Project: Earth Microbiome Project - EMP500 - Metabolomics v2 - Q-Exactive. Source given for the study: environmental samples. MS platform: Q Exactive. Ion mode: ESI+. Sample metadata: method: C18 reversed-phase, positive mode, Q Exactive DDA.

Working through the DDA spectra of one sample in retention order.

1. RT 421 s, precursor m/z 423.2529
1. 81.070[35] "C6H9+"
2. 93.070[36] "C7H9+"
3. 95.085[72] "C7H11+"
4. 107.085[53] "C8H11+"
5. 109.101[43] "C8H13+"
6. 119.085[35] "C9H11+"
7. 121.101[48]
8. 133.101[28]
9. 135.117[35]
10. 147.117[28]
11. 153.055[100] "C8H9O3+"
12. 159.117[24]
13. 193.086[27] "C11H13O3+"
14. 423.251[85] "C27H35O4+ (precursor)"
ID: Best ion formula, uncertain: C27H35O4+.

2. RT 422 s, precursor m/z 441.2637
1. 69.070[35] "C5H9+"
2. 81.070[52] "C6H9+"
3. 93.070[36] "C7H9+"
4. 95.086[86] "C7H11+"
5. 107.086[67] "C8H11+"
6. 109.101[73] "C8H13+"
7. 119.085[36] "C9H11+"
8. 121.101[63]
9. 123.117[39] "C9H15+"
10. 133.101[39]
11. 135.117[52]
12. 153.055[100] "C8H9O3+"
13. 161.132[39] "C12H17+"
14. 191.179[39] "C14H23+"
ID: The ion is C27H37O5+.

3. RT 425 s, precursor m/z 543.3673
1. 69.070[21] "C5H9+"
2. 71.049[40] "C4H7O+"
3. 81.070[69] "C6H9+"
4. 95.086[57] "C7H11+"
5. 137.132[27] "C10H17+"
6. 153.127[100] "C10H17O+"
7. 193.050[52] "C10H9O4+"
8. 249.112[80] "C14H17O4+"
9. 317.174[21] "C19H25O4+"
10. 333.170[69] "C19H25O5+"
11. 343.227[29] "C22H31O3+"
12. 389.232[23] "C23H33O5+ (C10H18O lost)"
13. 483.348[18] "C31H47O4+ (C2H4O2 lost)"
14. 525.359[17] "C33H49O5+ (H2O lost)"
ID: The ion is C33H51O6+.

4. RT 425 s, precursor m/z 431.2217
1. 81.070[11] "C6H9+"
2. 95.086[14] "C7H11+"
3. 105.034[59] "C7H5O+"
4. 107.086[14] "C8H11+"
5. 109.065[13] "C7H9O+"
6. 109.101[15] "C8H13+"
7. 121.101[11]
8. 123.117[12] "C9H15+"
9. 135.117[12]
10. 231.065[31] "C13H11O4+"
11. 249.076[19]
12. 309.112[100] "C19H17O4+ (C9H14 lost)"
13. 363.159[36] "C23H23O4+ (C5H8 lost)"
14. 431.223[43] "C28H31O4+ (precursor)"
ID: The ion is C28H31O4+. Likely class: Benzene and substituted derivatives.

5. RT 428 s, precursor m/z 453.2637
1. 177.018[5] "C9H5O4+"
2. 195.029[26] "C9H7O5+"
3. 255.065[73] "C15H11O4+ (C13H26O lost)"
4. 311.128[100] "C19H19O4+ (C9H18O lost)"
5. 379.190[8] "C24H27O4+ (C4H10O lost)"
6. 397.201[4] "C24H29O5+ (C4H8 lost)"
ID: The ion is C28H37O5+. Likely class: Benzene and substituted derivatives.

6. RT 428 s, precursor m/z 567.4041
1. 81.070[53] "C6H9+"
2. 95.086[76] "C7H11+"
3. 107.086[50] "C8H11+"
4. 109.101[47] "C8H13+"
5. 145.101[43]
6. 157.101[44] "C12H13+"
7. 215.143[45] "C15H19O+"
8. 225.127[53] "C16H17O+"
9. 243.138[60] "C16H19O2+"
10. 265.216[45] "C17H29O2+"
11. 267.174[59] "C19H23O+"
12. 285.185[66] "C19H25O2+"
13. 295.169[100] "C20H23O2+"
14. 313.180[96] "C20H25O3+"
ID: The ion is C36H55O5+.

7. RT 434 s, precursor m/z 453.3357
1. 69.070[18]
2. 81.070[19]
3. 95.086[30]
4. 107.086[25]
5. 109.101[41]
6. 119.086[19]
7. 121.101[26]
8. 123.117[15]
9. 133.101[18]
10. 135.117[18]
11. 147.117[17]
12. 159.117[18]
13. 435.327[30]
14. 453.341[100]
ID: No confident match or formula.

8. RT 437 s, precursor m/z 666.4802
1. 72.081[100] "C4H10N+"
2. 86.096[50] "C5H12N+"
3. 112.076[10] "C6H10NO+"
4. 185.129[13] "C9H17N2O2+"
5. 185.165[7] "C10H21N2O+"
6. 189.122[9] "C8H17N2O3+"
7. 213.160[10] "C11H21N2O2+"
8. 266.211[8] "C16H28NO2+"
9. 284.222[5] "C16H30NO3+"
10. 337.285[5] "C20H37N2O2+"
11. 365.280[34] "C21H37N2O3+"
12. 383.291[13] "C21H39N2O4+"
13. 478.364[11] "C27H48N3O4+ (C8H16N2O3 lost)"
14. 496.374[5] "C27H50N3O5+ (C8H14N2O2 lost)"
ID: C35H64N5O7+; most likely C35H63N5O7 as [M+H]+. No structure assigned.
Structure candidates for C35H63N5O7 [M+H]+, most likely first: Scopularide D, CCCCCCC(C)CC(C)C1CC(=O)NCC(=O)NC(C(C)C)C(=O)NC(CC(C)C)C(=O)NC(C)C(=O)NC(C(C)C)C(=O)O1, p=24%; CCCCCCCCCCCC1CC(=O)NCC(=O)NC(C(C)C)C(=O)NC(CC(C)C)C(=O)NC(C)C(=O)NC(C(C)C)C(=O)O1 (in silico), p=6%; CCCCCCCCCC(C)C1CC(=O)NCC(=O)NC(C(C)C)C(=O)NC(CC(C)C)C(=O)NC(C)C(=O)NC(C(C)C)C(=O)O1 (in silico), p=3%; something else, p=67%

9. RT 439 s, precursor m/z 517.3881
1. 69.070[82] "C5H9+"
2. 81.070[43] "C6H9+"
3. 93.070[43] "C7H9+"
4. 95.085[76] "C7H11+"
5. 107.085[60] "C8H11+"
6. 109.101[65] "C8H13+"
7. 111.117[50] "C8H15+"
8. 121.101[53]
9. 139.112[30] "C9H15O+"
10. 149.096[32] "C10H13O+"
11. 149.132[100] "C11H17+"
12. 177.164[30] "C13H21+"
13. 201.164[34] "C15H21+"
14. 223.169[37]
ID: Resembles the [M+H-H2O]+ spectrum of alisol A 24-acetate (CC(=O)OC(C(O)CC(C)C1=C2CC(O)C3C4(C)CCC(=O)C(C)(C)C4CCC3(C)C2(C)CC1)C(C)(C)O, m/z 515.3731); the precursor differs by +H2. That gives C32H53O5+. The link is tentative.

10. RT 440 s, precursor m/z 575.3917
1. 359.256[10] "C21H36NaO3+"
2. 361.235[15] "C20H34NaO4+"
3. 515.370[83] "C30H52NaO5+ (C2H4O2 lost)"
4. 575.391[100] "C32H56NaO7+ (precursor)"
ID: C32H56NaO7+; most likely C32H56O7 as [M+Na]+. No structure assigned. Likely class: Prenol lipids.
Structure candidates for C32H56O7 [M+Na]+, most likely first: 14-Deacetyl eurylene, CC(=O)OC(CCC(O)C1(C)CCC(C(C)(O)CCC=C(C)C)O1)C1(C)CCC(C(C)(O)CCC=C(C)C)O1, p=19%; CC(=O)OC(CC=C(C)CCC(O)C(C)(C)O)C(C)(O)C1CCC2C(C)(CCC3C(C)(C)C(O)CCC23C)O1, p=4%; something else, p=77%

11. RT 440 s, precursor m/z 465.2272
1. 105.033[9] "C7H5O+"
2. 123.117[20] "C9H15+"
3. 231.065[26] "C13H11O4+"
4. 249.076[12] "C13H13O5+"
5. 309.112[100] "C19H17O4+ (C9H16O2 lost)"
6. 363.159[8] "C23H23O4+ (C5H10O2 lost)"
7. 431.222[9]
ID: Best ion formula, uncertain: C28H33O6+.

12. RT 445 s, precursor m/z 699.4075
1. 57.070[13] "C4H9+"
2. 71.086[11] "C5H11+"
3. 81.070[13] "C6H9+"
4. 95.086[19] "C7H11+"
5. 109.101[9] "C8H13+"
6. 143.086[9] "C11H11+"
7. 157.101[13] "C12H13+"
8. 159.080[10] "C11H11O+"
9. 195.117[12] "C15H15+"
10. 311.163[10]
11. 369.167[11] "C20H26NaO5+"
12. 579.365[100] "C34H52NaO6+ (C4H8O4 lost)"
13. 597.377[14]
14. 639.384[11]
ID: C38H60NaO10+; most likely C38H60O10 as [M+Na]+. No structure assigned. Likely class: Prenol lipids.

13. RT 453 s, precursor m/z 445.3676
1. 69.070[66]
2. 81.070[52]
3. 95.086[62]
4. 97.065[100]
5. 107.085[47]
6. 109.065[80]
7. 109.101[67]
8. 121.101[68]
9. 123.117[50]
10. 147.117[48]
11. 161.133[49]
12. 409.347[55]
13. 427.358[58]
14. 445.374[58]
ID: Unassigned.

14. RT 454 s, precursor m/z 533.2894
1. 69.070[16] "C5H9+"
2. 81.070[35] "C6H9+"
3. 95.086[25] "C7H11+"
4. 105.033[100] "C7H5O+"
5. 107.085[10] "C8H11+"
6. 123.117[17] "C9H15+"
7. 135.117[8]
8. 137.132[17] "C10H17+"
9. 309.112[21] "C19H17O4+"
10. 325.106[7] "C19H17O5+"
11. 341.102[22] "C19H17O6+ (C14H24 lost)"
12. 363.158[11] "C23H23O4+ (C10H18O2 lost)"
13. 393.169[9] "C24H25O5+ (C9H16O lost)"
14. 465.226[13] "C28H33O6+ (C5H8 lost)"
ID: The ion is C33H41O6+.

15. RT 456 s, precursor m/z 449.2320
1. 105.034[29] "C7H5O+"
2. 247.060[16] "C13H11O5+"
3. 265.071[15]
4. 283.096[5] "C17H15O4+ (C11H18O lost)"
5. 309.112[15] "C19H17O4+ (C9H16O lost)"
6. 325.107[100] "C19H17O5+ (C9H16 lost)"
ID: Best ion formula, uncertain: C28H33O5+.

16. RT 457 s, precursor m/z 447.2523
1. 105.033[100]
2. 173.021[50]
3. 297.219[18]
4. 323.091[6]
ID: Not annotated.

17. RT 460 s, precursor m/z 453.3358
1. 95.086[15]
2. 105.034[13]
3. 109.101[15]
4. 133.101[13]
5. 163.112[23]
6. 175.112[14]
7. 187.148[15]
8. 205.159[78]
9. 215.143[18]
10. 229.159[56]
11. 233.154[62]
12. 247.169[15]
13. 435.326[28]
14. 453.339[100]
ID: Unknown.

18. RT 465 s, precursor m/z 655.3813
1. 95.085[12] "C7H11+"
2. 107.049[11] "C7H7O+"
3. 143.086[10] "C11H11+"
4. 145.101[10]
5. 157.101[10] "C12H13+"
6. 159.117[11]
7. 183.117[10] "C14H15+"
8. 225.127[11] "C16H17O+"
9. 243.138[17] "C16H19O2+"
10. 267.175[10] "C19H23O+"
11. 335.161[22] "C20H24NaO3+"
12. 353.172[26] "C20H26NaO4+"
13. 535.339[100] "C32H48NaO5+ (C4H8O4 lost)"
14. 595.361[14] "C34H52NaO7+ (C2H4O2 lost)"
ID: C36H56NaO9+; most likely C36H56O9 as [M+Na]+. No structure assigned. Likely class: Prenol lipids.

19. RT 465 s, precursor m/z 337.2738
1. 55.055[27]
2. 57.034[50]
3. 67.055[28] "C5H7+"
4. 69.070[69] "C5H9+"
5. 81.070[71] "C6H9+"
6. 83.086[58] "C6H11+"
7. 95.086[100] "C7H11+"
8. 97.101[47] "C7H13+"
9. 109.101[72] "C8H13+"
10. 121.101[27]
11. 123.117[43] "C9H15+"
12. 127.039[32]
13. 245.226[32] "C18H29+ (C3H8O3 lost)"
14. 319.263[71] "C21H35O2+ (H2O lost)"
ID: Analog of FA 18:2; mass difference +56.0262, +C3H4O. Likely C21H36O3, observed as [M+H]+. The link is tentative.

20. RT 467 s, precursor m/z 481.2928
1. 247.096[2] "C14H15O4+"
2. 355.224[37] "C21H32NaO3+ (C7H10O2 lost)"
3. 481.293[100] "C28H42NaO5+ (precursor)"
ID: C28H42NaO5+; most likely C28H42O5 as [M+Na]+. No structure assigned.
